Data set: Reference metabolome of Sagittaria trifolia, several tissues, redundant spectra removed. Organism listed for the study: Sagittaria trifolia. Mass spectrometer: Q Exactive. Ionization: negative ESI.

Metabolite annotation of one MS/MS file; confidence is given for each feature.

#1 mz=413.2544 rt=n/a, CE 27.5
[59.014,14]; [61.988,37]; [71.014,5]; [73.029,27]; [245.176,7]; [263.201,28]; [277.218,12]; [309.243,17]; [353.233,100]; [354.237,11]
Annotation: The ion is C22H37O7-. (p = 0.97).
Annotated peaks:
- 59.014 C2H3O2-
- 71.014 C3H3O2-
- 73.029 C3H5O2-
- 245.176 C13H25O4-
- 263.201 C17H27O2-
- 277.218 C18H29O2-
- 353.233 C20H33O5- (C2H4O2 lost)

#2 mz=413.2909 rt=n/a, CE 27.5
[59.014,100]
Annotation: The ion is C23H41O6-. (p = 0.99).
Annotated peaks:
- 59.014 C2H3O2-

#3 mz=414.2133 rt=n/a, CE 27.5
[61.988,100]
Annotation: Formula only (level 4): ion C20H32NO8-; adduct uncertain.
